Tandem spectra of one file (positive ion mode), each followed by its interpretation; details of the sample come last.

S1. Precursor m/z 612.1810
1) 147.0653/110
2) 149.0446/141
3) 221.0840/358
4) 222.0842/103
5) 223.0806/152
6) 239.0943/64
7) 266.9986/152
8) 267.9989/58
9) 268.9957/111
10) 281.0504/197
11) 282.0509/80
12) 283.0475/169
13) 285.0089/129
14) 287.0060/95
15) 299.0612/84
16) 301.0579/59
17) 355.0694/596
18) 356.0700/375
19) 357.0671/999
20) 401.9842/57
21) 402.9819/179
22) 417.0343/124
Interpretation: Unassigned. It comes off at 1248 s.

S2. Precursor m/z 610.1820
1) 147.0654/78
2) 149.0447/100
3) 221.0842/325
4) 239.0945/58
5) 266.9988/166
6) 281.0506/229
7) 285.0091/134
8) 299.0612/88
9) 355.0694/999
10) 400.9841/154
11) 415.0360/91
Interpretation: No confident match or formula. It comes off at 1256 s.

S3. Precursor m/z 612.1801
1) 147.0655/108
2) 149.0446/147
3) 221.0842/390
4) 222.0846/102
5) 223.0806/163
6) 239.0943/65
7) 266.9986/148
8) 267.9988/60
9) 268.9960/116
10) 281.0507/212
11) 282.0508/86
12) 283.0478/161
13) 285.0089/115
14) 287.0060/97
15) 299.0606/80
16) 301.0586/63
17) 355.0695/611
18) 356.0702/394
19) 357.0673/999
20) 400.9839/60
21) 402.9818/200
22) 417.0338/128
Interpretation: Unassigned. It comes off at 1257 s.

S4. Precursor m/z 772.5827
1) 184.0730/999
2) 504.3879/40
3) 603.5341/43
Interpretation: Ion formula C43H83NO8P+; adduct and structure open. Class: Glycerophospholipids. Confidence 0.99. It comes off at 1261 s.
Assigned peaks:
184.0730 C5H15NO4P+
603.5341 C39H71O4+

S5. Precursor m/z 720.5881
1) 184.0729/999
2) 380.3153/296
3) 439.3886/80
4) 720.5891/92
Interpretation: Lipid: PC O-32:0 (C40H82NO7P, [M+H]+). It comes off at 1268 s.
Assigned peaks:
184.0729 C5H15NO4P+
380.3153 C23H42NO3+
720.5891 precursor

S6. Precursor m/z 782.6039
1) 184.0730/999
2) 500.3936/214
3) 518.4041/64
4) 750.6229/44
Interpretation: Ion formula C45H85NO7P+; adduct and structure open. Class: Glycerophospholipids. Confidence 0.99. It comes off at 1268 s.
Assigned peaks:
184.0730 C5H15NO4P+

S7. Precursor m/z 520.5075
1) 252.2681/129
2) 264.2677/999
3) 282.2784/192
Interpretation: [M+H-H2O]+ of Cer 18:1;O2/16:0, C34H67NO3 (rule-based lipid annotation). It comes off at 1274 s.
Assigned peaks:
252.2681 C17H34N+
264.2677 C18H34N+
282.2784 C18H36NO+

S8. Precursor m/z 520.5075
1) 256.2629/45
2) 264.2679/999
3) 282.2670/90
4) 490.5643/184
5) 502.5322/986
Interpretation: Cer 18:1;O2/16:0, C34H67NO3, [M+H-H2O]+; ceramide by its class-specific fragments. It comes off at 1274 s.
Assigned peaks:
256.2629 C16H34NO+
264.2679 C18H34N+

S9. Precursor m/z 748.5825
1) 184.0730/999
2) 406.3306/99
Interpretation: Lipid: PC 33:0 (C41H82NO8P, [M+H]+). Only the total of carbons and double bonds is known. It comes off at 1275 s.
Assigned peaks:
184.0730 C5H15NO4P+
406.3306 C25H44NO3+

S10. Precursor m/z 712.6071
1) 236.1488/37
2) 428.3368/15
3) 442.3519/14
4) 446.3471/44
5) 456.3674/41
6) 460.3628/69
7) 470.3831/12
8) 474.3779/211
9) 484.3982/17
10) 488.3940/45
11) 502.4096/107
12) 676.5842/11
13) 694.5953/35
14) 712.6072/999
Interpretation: Lipid: DGTS 32:0 (C42H81NO7, [M+H]+). It comes off at 1281 s.
Assigned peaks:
236.1488 C10H22NO5+
428.3368 C24H46NO5+
442.3519 C25H48NO5+
446.3471 C24H48NO6+
456.3674 C26H50NO5+
460.3628 C25H50NO6+
470.3831 C27H52NO5+
474.3779 C26H52NO6+
484.3982 C28H54NO5+
488.3940 C27H54NO6+
502.4096 C28H56NO6+
676.5842 C42H78NO5+ (loss of 2 H2O)
694.5953 C42H80NO6+ (loss of H2O)
712.6072 precursor

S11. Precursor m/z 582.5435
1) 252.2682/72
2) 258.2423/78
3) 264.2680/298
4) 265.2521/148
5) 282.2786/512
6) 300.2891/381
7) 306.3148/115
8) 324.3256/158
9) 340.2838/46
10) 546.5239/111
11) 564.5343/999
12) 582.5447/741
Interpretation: Ion formula C36H72NO4+; adduct and structure open. Class: Sphingolipids. Confidence 1.00. It comes off at 1281 s.
Assigned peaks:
252.2682 C17H34N+
258.2423 C15H32NO2+
264.2680 C18H34N+
265.2521 C18H33O+
282.2786 C18H36NO+
300.2891 C18H38NO2+
306.3148 C21H40N+
324.3256 C21H42NO+
340.2838 C20H38NO3+
546.5239 C36H68NO2+ (loss of 2 H2O)
564.5343 C36H70NO3+ (loss of H2O)
582.5447 precursor

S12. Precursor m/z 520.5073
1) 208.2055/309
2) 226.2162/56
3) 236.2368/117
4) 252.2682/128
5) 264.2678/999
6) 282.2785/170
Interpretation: Cer 34:1;O2, C34H67NO3, [M+H-H2O]+; ceramide by its class-specific fragments. It comes off at 1283 s.
Assigned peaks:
208.2055 C14H26N+
226.2162 C14H28NO+
236.2368 C16H30N+
252.2682 C17H34N+
264.2678 C18H34N+
282.2785 C18H36NO+

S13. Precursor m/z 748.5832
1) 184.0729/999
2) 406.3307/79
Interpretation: [M+H]+ of PC 33:0, C41H82NO8P (rule-based lipid annotation). It comes off at 1285 s.
Assigned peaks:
184.0729 C5H15NO4P+
406.3307 C25H44NO3+

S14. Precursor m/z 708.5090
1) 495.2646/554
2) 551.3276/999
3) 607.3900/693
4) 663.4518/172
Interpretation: Not annotated. It comes off at 1292 s.

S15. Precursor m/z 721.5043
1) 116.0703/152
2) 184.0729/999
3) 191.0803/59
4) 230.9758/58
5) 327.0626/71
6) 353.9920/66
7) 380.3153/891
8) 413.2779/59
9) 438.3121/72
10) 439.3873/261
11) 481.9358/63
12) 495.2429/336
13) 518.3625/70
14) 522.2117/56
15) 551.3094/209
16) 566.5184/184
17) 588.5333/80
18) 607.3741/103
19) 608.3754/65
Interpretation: No confident match or formula. It comes off at 1295 s.

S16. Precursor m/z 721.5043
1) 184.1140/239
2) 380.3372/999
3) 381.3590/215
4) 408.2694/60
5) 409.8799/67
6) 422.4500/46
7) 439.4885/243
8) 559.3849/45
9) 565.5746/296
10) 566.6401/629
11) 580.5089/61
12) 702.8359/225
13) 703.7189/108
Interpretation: Unassigned. It comes off at 1295 s.

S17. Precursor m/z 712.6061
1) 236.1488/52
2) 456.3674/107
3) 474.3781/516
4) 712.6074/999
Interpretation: Level 3: DGTS 32:0 | C42H81NO7 | [M+H]+. It comes off at 1296 s.
Assigned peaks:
236.1488 C10H22NO5+
456.3674 C26H50NO5+
474.3781 C26H52NO6+
712.6074 precursor

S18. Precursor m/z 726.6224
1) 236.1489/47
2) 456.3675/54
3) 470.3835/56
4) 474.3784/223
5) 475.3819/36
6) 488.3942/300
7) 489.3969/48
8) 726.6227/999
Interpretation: [M+H]+ of DGTS 33:0, C43H83NO7 (rule-based lipid annotation). Only the total of carbons and double bonds is known. It comes off at 1311 s.
Assigned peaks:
236.1489 C10H22NO5+
456.3675 C26H50NO5+
470.3835 C27H52NO5+
474.3784 C26H52NO6+
488.3942 C27H54NO6+
726.6227 precursor

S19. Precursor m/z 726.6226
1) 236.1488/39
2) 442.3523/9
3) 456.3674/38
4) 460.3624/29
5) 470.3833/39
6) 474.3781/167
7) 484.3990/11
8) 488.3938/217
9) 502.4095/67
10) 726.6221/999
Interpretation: Level 3: DGTS 33:0 | C43H83NO7 | [M+H]+. It comes off at 1319 s.
Assigned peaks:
236.1488 C10H22NO5+
442.3523 C25H48NO5+
456.3674 C26H50NO5+
460.3624 C25H50NO6+
470.3833 C27H52NO5+
474.3781 C26H52NO6+
484.3990 C28H54NO5+
488.3938 C27H54NO6+
502.4095 C28H56NO6+
726.6221 precursor

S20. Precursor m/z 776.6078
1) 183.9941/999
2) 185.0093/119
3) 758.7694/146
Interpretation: Unassigned. It comes off at 1320 s.

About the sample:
Source given for the study: soil microbial community
MS platform: LTQ Orbitrap Velos Pro
Preparation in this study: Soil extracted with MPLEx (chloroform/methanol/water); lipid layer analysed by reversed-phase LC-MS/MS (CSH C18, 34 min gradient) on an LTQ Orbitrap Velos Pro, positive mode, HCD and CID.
Material: arid grassland soil
Treatment: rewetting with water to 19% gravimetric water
Time: 90 min after wet-up
Method: LC-MS/MS positive mode, reversed-phase lipidomics
Data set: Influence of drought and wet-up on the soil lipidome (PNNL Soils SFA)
